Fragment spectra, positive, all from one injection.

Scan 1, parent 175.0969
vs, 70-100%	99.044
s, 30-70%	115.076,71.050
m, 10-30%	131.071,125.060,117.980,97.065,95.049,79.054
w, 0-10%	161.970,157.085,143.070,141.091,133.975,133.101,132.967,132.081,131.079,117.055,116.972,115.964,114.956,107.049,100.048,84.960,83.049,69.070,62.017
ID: The ion is C8H15O4+. Retention time: 555 s.
Peak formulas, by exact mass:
  m/z 69.070 C5H9+ (C3H6O4 lost)
  m/z 71.050 C4H7O+ (C4H8O3 lost)
  m/z 79.054 C6H7+ (C2H8O4 lost)
  m/z 83.049 C5H7O+ (C3H8O3 lost)
  m/z 95.049 C6H7O+ (C2H8O3 lost)
  m/z 97.065 C6H9O+ (C2H6O3 lost)
  m/z 99.044 C5H7O2+ (C3H8O2 lost)
  m/z 107.049 C7H7O+ (CH8O3 lost)
  m/z 115.076 C6H11O2+ (C2H4O2 lost)
  m/z 117.055 C5H9O3+ (C3H6O lost)
  m/z 125.060 C7H9O2+ (CH6O2 lost)
  m/z 131.071 C6H11O3+ (C2H4O lost)
  m/z 143.070 C7H11O3+ (CH4O lost)
  m/z 157.085 C8H13O3+ (H2O lost)

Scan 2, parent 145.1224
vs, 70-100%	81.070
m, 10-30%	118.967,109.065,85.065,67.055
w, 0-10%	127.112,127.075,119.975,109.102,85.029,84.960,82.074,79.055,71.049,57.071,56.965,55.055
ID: Likely formula C8H16O2 ([M+H]+, ion C8H17O2+). Retention time: 567 s.
Peak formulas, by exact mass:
  m/z 67.055 C5H7+ (C3H10O2 lost)
  m/z 71.049 C4H7O+ (C4H10O lost)
  m/z 79.055 C6H7+ (C2H10O2 lost)
  m/z 81.070 C6H9+ (C2H8O2 lost)
  m/z 85.065 C5H9O+ (C3H8O lost)
  m/z 127.112 C8H15O+ (H2O lost)

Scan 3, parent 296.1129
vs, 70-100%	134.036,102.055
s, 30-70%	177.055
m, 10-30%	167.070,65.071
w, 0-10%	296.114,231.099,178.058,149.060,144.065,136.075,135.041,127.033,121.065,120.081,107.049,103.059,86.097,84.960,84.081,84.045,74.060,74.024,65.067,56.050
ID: Likely formula C14H17NO6 ([M+H]+, ion C14H18NO6+). Retention time: 598 s.
Peak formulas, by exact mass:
  m/z 56.050 C3H6N+
  m/z 74.060 C3H8NO+
  m/z 86.097 C5H12N+
  m/z 102.055 C4H8NO2+ (C10H10O4 lost)
  m/z 120.081 C8H10N+ (C6H8O6 lost)
  m/z 134.036 C8H6O2+•
  m/z 144.065 C6H10NO3+ (C8H8O3 lost)
  m/z 149.060 C9H9O2+ (C5H9NO4 lost)
  m/z 167.070 C9H11O3+ (C5H7NO3 lost)
  m/z 177.055 C10H9O3+ (C4H9NO3 lost)
  m/z 296.114 C14H18NO6+ precursor
Structure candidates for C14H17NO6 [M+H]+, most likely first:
  COC(=Cc1ccc(O)cc1)C(=O)NC(C(=O)O)C(C)O, p=12%
  something else, p=88%

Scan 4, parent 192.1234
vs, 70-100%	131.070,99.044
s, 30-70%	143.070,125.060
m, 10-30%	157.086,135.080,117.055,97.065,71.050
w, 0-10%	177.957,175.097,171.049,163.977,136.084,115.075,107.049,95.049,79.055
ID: Likely formula C8H14O4 ([M+NH4]+, ion C8H18NO4+). Retention time: 553 s.
Peak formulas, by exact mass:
  m/z 71.050 C4H7O+ (C4H11NO3 lost)
  m/z 79.055 C6H7+ (C2H11NO4 lost)
  m/z 95.049 C6H7O+ (C2H11NO3 lost)
  m/z 97.065 C6H9O+ (C2H9NO3 lost)
  m/z 99.044 C5H7O2+ (C3H11NO2 lost)
  m/z 107.049 C7H7O+ (CH11NO3 lost)
  m/z 115.075 C6H11O2+ (C2H7NO2 lost)
  m/z 117.055 C5H9O3+ (C3H9NO lost)
  m/z 125.060 C7H9O2+ (CH9NO2 lost)
  m/z 131.070 C6H11O3+ (C2H7NO lost)
  m/z 143.070 C7H11O3+ (CH7NO lost)
  m/z 157.086 C8H13O3+ (H2O + NH3 lost)
  m/z 175.097 C8H15O4+ (NH3 lost)
Structure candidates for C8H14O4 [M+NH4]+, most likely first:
  methyl 3-(2-methyl-1,3-dioxolan-2-yl)propanoate, COC(=O)CCC1(C)OCCO1, p=6%
  methyl 4-[(2S,3S)-3-(hydroxymethyl)oxiran-2-yl]butanoate, COC(=O)CCCC1OC1CO, p=4%
  something else, p=90%

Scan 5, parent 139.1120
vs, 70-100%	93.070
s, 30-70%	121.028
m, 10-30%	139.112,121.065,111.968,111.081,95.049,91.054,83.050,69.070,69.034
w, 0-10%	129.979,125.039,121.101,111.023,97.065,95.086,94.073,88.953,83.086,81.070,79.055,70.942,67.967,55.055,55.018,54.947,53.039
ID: The ion is C9H15O+. Retention time: 611 s.
Peak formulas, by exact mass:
  m/z 55.018 C3H3O+ (C6H12 lost)
  m/z 55.055 C4H7+ (C5H8O lost)
  m/z 69.034 C4H5O+ (C5H10 lost)
  m/z 69.070 C5H9+ (C4H6O lost)
  m/z 81.070 C6H9+ (C3H6O lost)
  m/z 83.050 C5H7O+ (C4H8 lost)
  m/z 83.086 C6H11+ (C3H4O lost)
  m/z 91.054 C7H7+ (C2H8O lost)
  m/z 93.070 C7H9+ (C2H6O lost)
  m/z 95.049 C6H7O+ (C3H8 lost)
  m/z 95.086 C7H11+ (C2H4O lost)
  m/z 97.065 C6H9O+ (C3H6 lost)
  m/z 111.081 C7H11O+ (C2H4 lost)
  m/z 121.101 C9H13+ (H2O lost)
  m/z 139.112 C9H15O+ precursor

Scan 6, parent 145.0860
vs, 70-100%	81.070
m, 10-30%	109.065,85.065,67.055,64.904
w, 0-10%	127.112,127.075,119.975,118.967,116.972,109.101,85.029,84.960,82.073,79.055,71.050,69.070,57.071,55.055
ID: Likely formula C7H12O3 ([M+H]+, ion C7H13O3+). Retention time: 567 s.
Peak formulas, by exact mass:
  m/z 67.055 C5H7+ (C2H6O3 lost)
  m/z 71.050 C4H7O+ (C3H6O2 lost)
  m/z 79.055 C6H7+ (CH6O3 lost)
  m/z 81.070 C6H9+ (CH2O2 + H2O lost)
  m/z 85.065 C5H9O+ (C2H4O2 lost)
  m/z 109.065 C7H9O+ (2 H2O lost)
  m/z 127.075 C7H11O2+ (H2O lost)

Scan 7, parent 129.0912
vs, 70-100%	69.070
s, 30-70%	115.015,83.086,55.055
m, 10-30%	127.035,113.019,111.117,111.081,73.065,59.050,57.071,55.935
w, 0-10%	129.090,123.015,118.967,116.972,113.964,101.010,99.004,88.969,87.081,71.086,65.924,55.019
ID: Likely formula C7H12O2 ([M+H]+, ion C7H13O2+). Retention time: 638 s.
Peak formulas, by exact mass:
  m/z 55.055 C4H7+ (C3H6O2 lost)
  m/z 57.071 C4H9+ (C3H4O2 lost)
  m/z 59.050 C3H7O+ (C4H6O lost)
  m/z 69.070 C5H9+ (C2H4O2 lost)
  m/z 71.086 C5H11+ (C2H2O2 lost)
  m/z 73.065 C4H9O+ (C3H4O lost)
  m/z 83.086 C6H11+ (CH2O2 lost)
  m/z 111.081 C7H11O+ (H2O lost)
  m/z 129.090 C7H13O2+ precursor

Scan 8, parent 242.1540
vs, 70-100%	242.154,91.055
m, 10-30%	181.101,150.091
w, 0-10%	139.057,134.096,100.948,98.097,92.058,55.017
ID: The ion is C16H20NO+. Likely class: Benzene and substituted derivatives. Retention time: 597 s.
Peak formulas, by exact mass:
  m/z 91.055 C7H7+ (C9H13NO lost)
  m/z 150.091 C9H12NO+ (C7H8 lost)
  m/z 181.101 C14H13+ (C2H7NO lost)
  m/z 242.154 C16H20NO+ precursor

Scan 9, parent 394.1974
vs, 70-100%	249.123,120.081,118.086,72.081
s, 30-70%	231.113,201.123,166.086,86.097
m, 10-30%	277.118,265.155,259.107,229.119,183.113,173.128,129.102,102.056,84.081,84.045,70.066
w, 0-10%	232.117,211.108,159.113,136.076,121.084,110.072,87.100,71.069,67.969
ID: Likely formula C19H27N3O6 ([M+H]+, ion C19H28N3O6+). Retention time: 594 s.
Peak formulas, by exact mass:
  m/z 70.066 C4H8N+
  m/z 72.081 C4H10N+
  m/z 84.045 C4H6NO+
  m/z 84.081 C5H10N+
  m/z 86.097 C5H12N+
  m/z 102.056 C4H8NO2+
  m/z 110.072 C5H8N3+
  m/z 118.086 C5H12NO2+
  m/z 120.081 C8H10N+
  m/z 129.102 C6H13N2O+
  m/z 136.076 C8H10NO+
  m/z 159.113 C7H15N2O2+
  m/z 166.086 C9H12NO2+
  m/z 173.128 C8H17N2O2+
  m/z 183.113 C9H15N2O2+
  m/z 201.123 C9H17N2O3+ (C10H11NO3 lost)
  m/z 211.108 C10H15N2O3+ (C9H13NO3 lost)
  m/z 229.119 C10H17N2O4+ (C9H11NO2 lost)
  m/z 231.113 C13H15N2O2+ (C6H13NO4 lost)
  m/z 249.123 C13H17N2O3+ (C6H11NO3 lost)
  m/z 259.107 C14H15N2O3+ (C5H13NO3 lost)
  m/z 265.155 C14H21N2O3+ (C5H7NO3 lost)
  m/z 277.118 C14H17N2O4+ (C5H11NO2 lost)
Structure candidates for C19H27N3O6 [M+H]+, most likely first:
  Glu-Phe-Val, CC(C)C(NC(=O)C(Cc1ccccc1)NC(=O)C(N)CCC(=O)O)C(=O)O, p=49%
  something else, p=51%

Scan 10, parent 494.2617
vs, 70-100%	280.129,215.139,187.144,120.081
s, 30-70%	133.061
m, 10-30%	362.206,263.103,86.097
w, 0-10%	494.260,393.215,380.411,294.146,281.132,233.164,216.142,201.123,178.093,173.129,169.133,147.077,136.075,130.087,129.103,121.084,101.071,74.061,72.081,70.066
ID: Likely formula C23H35N5O7 ([M+H]+, ion C23H36N5O7+). Likely class: Polypeptides. Retention time: 636 s.
Peak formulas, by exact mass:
  m/z 70.066 C4H8N+
  m/z 72.081 C4H10N+
  m/z 74.061 C3H8NO+
  m/z 86.097 C5H12N+
  m/z 101.071 C4H9N2O+
  m/z 120.081 C8H10N+
  m/z 129.103 C6H13N2O+
  m/z 133.061 C4H9N2O3+
  m/z 147.077 C5H11N2O3+
  m/z 173.129 C8H17N2O2+
  m/z 187.144 C9H19N2O2+
  m/z 201.123 C9H17N2O3+
  m/z 215.139 C10H19N2O3+
  m/z 263.103 C13H15N2O4+
  m/z 280.129 C13H18N3O4+
  m/z 294.146 C14H20N3O4+
  m/z 393.215 C19H29N4O5+ (C4H7NO2 lost)
  m/z 494.260 C23H36N5O7+ precursor

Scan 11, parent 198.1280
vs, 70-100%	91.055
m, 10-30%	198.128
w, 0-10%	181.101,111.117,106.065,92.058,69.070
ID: The ion is C14H16N+. Likely class: Benzene and substituted derivatives. Retention time: 591 s.
Peak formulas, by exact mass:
  m/z 69.070 C5H9+ (C9H7N lost)
  m/z 91.055 C7H7+ (C7H9N lost)
  m/z 181.101 C14H13+ (NH3 lost)
  m/z 198.128 C14H16N+ precursor

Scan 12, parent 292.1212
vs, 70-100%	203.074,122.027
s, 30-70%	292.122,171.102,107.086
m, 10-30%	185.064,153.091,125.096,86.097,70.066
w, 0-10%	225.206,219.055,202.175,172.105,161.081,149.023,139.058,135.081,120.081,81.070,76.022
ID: Likely formula C12H21NO5S ([M+H]+, ion C12H22NO5S+). Retention time: 568 s.
Peak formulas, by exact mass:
  m/z 70.066 C4H8N+
  m/z 76.022 C2H6NS+
  m/z 81.070 C6H9+
  m/z 86.097 C5H12N+
  m/z 107.086 C8H11+ (C4H11NO5S lost)
  m/z 120.081 C8H10N+ (C4H12O5S lost)
  m/z 122.027 C3H8NO2S+ (C9H14O3 lost)
  m/z 125.096 C8H13O+ (C4H9NO4S lost)
  m/z 135.081 C9H11O+ (C3H11NO4S lost)
  m/z 139.058 C8H11S+ (C4H11NO5 lost)
  m/z 149.023 C8H5O3+ (C4H17NO2S lost)
  m/z 153.091 C9H13O2+ (C3H9NO3S lost)
  m/z 161.081 C7H13O4+ (C5H9NOS lost)
  m/z 171.102 C9H15O3+ (C3H7NO2S lost)
  m/z 185.064 C9H13O2S+ (C3H9NO3 lost)
  m/z 203.074 C9H15O3S+ (C3H7NO2 lost)
  m/z 292.122 C12H22NO5S+ precursor

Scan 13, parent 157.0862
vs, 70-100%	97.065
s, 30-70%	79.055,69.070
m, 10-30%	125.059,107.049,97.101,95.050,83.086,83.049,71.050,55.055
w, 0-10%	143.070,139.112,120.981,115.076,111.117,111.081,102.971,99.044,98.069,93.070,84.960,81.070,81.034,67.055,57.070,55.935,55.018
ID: The ion is C8H13O3+. Retention time: 544 s.
Peak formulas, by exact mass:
  m/z 55.055 C4H7+ (C4H6O3 lost)
  m/z 57.070 C4H9+ (C4H4O3 lost)
  m/z 67.055 C5H7+ (C3H6O3 lost)
  m/z 69.070 C5H9+ (C3H4O3 lost)
  m/z 71.050 C4H7O+ (C4H6O2 lost)
  m/z 79.055 C6H7+ (C2H6O3 lost)
  m/z 81.034 C5H5O+ (C3H8O2 lost)
  m/z 81.070 C6H9+ (C2H4O3 lost)
  m/z 83.049 C5H7O+ (C3H6O2 lost)
  m/z 83.086 C6H11+ (C2H2O3 lost)
  m/z 95.050 C6H7O+ (C2H6O2 lost)
  m/z 97.065 C6H9O+ (C2H4O2 lost)
  m/z 99.044 C5H7O2+ (C3H6O lost)
  m/z 107.049 C7H7O+ (CH6O2 lost)
  m/z 125.059 C7H9O2+ (CH4O lost)
  m/z 143.070 C7H11O3+ (CH2 lost)

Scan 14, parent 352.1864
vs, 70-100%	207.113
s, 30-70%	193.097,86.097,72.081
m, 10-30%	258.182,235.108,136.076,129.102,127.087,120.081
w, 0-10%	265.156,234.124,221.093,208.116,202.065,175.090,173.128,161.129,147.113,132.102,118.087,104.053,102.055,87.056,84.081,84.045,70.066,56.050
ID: Likely formula C17H25N3O5 ([M+H]+, ion C17H26N3O5+). Retention time: 574 s.
Peak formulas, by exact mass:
  m/z 70.066 C4H8N+
  m/z 72.081 C4H10N+
  m/z 84.081 C5H10N+
  m/z 86.097 C5H12N+
  m/z 87.056 C3H7N2O+
  m/z 118.087 C5H12NO2+
  m/z 120.081 C8H10N+
  m/z 127.087 C6H11N2O+
  m/z 129.102 C6H13N2O+
  m/z 132.102 C6H14NO2+
  m/z 136.076 C8H10NO+
  m/z 147.113 C6H15N2O2+
  m/z 173.128 C8H17N2O2+ (C9H9NO3 lost)
  m/z 193.097 C10H13N2O2+ (C7H13NO3 lost)
  m/z 207.113 C11H15N2O2+ (C6H11NO3 lost)
  m/z 221.093 C11H13N2O3+ (C6H13NO2 lost)
  m/z 234.124 C12H16N3O2+ (C5H10O3 lost)
  m/z 235.108 C12H15N2O3+ (C5H11NO2 lost)
  m/z 265.156 C14H21N2O3+ (C3H5NO2 lost)

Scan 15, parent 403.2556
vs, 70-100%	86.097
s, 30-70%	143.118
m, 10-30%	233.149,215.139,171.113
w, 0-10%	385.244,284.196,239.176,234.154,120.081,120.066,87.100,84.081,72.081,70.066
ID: Likely formula C18H34N4O6 ([M+H]+, ion C18H35N4O6+). Likely class: Polypeptides. Retention time: 604 s.
Peak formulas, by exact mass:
  m/z 72.081 C4H10N+
  m/z 86.097 C5H12N+
  m/z 143.118 C7H15N2O+
  m/z 171.113 C8H15N2O2+
  m/z 215.139 C10H19N2O3+ (C8H16N2O3 lost)
  m/z 233.149 C10H21N2O4+ (C8H14N2O2 lost)

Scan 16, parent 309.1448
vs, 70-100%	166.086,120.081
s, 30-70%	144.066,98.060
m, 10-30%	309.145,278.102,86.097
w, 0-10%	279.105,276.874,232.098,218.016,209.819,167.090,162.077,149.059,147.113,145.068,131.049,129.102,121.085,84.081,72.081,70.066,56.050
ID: Likely formula C15H20N2O5 ([M+H]+, ion C15H21N2O5+). Likely class: Carboxylic acids and derivatives. Retention time: 602 s.
Peak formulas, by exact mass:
  m/z 70.066 C4H8N+
  m/z 72.081 C4H10N+
  m/z 84.081 C5H10N+
  m/z 86.097 C5H12N+
  m/z 98.060 C5H8NO+
  m/z 120.081 C8H10N+ (C7H11NO5 lost)
  m/z 129.102 C6H13N2O+ (C9H8O4 lost)
  m/z 144.066 C6H10NO3+ (C9H11NO2 lost)
  m/z 149.059 C9H9O2+ (C6H12N2O3 lost)
  m/z 166.086 C9H12NO2+ (C6H9NO3 lost)
  m/z 232.098 C13H14NO3+ (C2H7NO2 lost)
  m/z 278.102 C14H16NO5+ (CH5N lost)
  m/z 309.145 C15H21N2O5+ precursor
Structure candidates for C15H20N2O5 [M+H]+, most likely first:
  CNC(CCC(=O)NC(Cc1ccccc1)C(=O)O)C(=O)O (in silico), p=20%
  something else, p=80%

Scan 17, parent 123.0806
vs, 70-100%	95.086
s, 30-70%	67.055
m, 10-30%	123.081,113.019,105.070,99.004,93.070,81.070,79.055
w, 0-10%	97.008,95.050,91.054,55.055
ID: The ion is C8H11O+. Retention time: 580 s.
Peak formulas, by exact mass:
  m/z 55.055 C4H7+ (C4H4O lost)
  m/z 67.055 C5H7+ (C3H4O lost)
  m/z 79.055 C6H7+ (C2H4O lost)
  m/z 81.070 C6H9+ (C2H2O lost)
  m/z 93.070 C7H9+ (CH2O lost)
  m/z 95.050 C6H7O+ (C2H4 lost)
  m/z 95.086 C7H11+ (CO lost)
  m/z 105.070 C8H9+ (H2O lost)
  m/z 123.081 C8H11O+ precursor

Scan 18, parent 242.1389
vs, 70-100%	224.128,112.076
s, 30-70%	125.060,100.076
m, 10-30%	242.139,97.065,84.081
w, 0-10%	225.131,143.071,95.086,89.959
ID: Likely formula C12H19NO4 ([M+H]+, ion C12H20NO4+). Retention time: 646 s.
Peak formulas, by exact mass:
  m/z 84.081 C5H10N+ (C7H10O4 lost)
  m/z 95.086 C7H11+ (C5H9NO4 lost)
  m/z 97.065 C6H9O+ (C6H11NO3 lost)
  m/z 100.076 C5H10NO+ (C7H10O3 lost)
  m/z 112.076 C6H10NO+ (C6H10O3 lost)
  m/z 125.060 C7H9O2+ (C5H11NO2 lost)
  m/z 143.071 C7H11O3+ (C5H9NO lost)
  m/z 224.128 C12H18NO3+ (H2O lost)
  m/z 242.139 C12H20NO4+ precursor

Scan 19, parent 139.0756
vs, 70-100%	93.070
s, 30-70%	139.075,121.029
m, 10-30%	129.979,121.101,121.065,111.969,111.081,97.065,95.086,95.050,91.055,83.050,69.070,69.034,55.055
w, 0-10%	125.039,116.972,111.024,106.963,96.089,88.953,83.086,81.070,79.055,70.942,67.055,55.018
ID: The ion is C8H11O2+. Retention time: 609 s.
Peak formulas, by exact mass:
  m/z 55.018 C3H3O+ (C5H8O lost)
  m/z 55.055 C4H7+ (C4H4O2 lost)
  m/z 69.034 C4H5O+ (C4H6O lost)
  m/z 69.070 C5H9+ (C3H2O2 lost)
  m/z 81.070 C6H9+ (C2H2O2 lost)
  m/z 83.050 C5H7O+ (C3H4O lost)
  m/z 83.086 C6H11+ (C2O2 lost)
  m/z 91.055 C7H7+ (CH4O2 lost)
  m/z 93.070 C7H9+ (CH2O2 lost)
  m/z 95.050 C6H7O+ (C2H4O lost)
  m/z 95.086 C7H11+ (CO2 lost)
  m/z 97.065 C6H9O+ (C2H2O lost)
  m/z 111.081 C7H11O+ (CO lost)
  m/z 121.065 C8H9O+ (H2O lost)
  m/z 139.075 C8H11O2+ precursor

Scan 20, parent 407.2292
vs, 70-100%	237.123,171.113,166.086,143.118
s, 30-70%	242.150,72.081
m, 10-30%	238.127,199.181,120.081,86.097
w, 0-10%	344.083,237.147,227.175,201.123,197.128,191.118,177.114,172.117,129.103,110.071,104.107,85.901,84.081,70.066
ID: Likely formula C20H30N4O5 ([M+H]+, ion C20H31N4O5+). Likely class: Polypeptides. Retention time: 634 s.
Peak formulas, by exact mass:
  m/z 70.066 C4H8N+
  m/z 72.081 C4H10N+
  m/z 84.081 C5H10N+
  m/z 86.097 C5H12N+
  m/z 104.107 C5H14NO+
  m/z 110.071 C5H8N3+
  m/z 120.081 C8H10N+
  m/z 129.103 C6H13N2O+
  m/z 143.118 C7H15N2O+
  m/z 166.086 C9H12NO2+
  m/z 171.113 C8H15N2O2+
  m/z 191.118 C11H15N2O+
  m/z 199.181 C11H23N2O+
  m/z 201.123 C9H17N2O3+
  m/z 237.123 C12H17N2O3+ (C8H14N2O2 lost)
  m/z 242.150 C11H20N3O3+ (C9H11NO2 lost)
Structure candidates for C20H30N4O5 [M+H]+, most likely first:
  CC(N)C(=O)NC(C(=O)NC(C)C(=O)NC(Cc1ccccc1)C(=O)O)C(C)C, p=30%
  CC(NC(=O)C(C)NC(=O)C(N)C(C)C)C(=O)NC(Cc1ccccc1)C(=O)O, p=28%
  something else, p=42%

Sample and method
Species: Pavona decussata
Acquired on: ThermoTM Q-ExactiveTM mass spectrometer
Preparation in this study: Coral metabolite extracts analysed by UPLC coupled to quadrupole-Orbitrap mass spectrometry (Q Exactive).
Material: coral
Title: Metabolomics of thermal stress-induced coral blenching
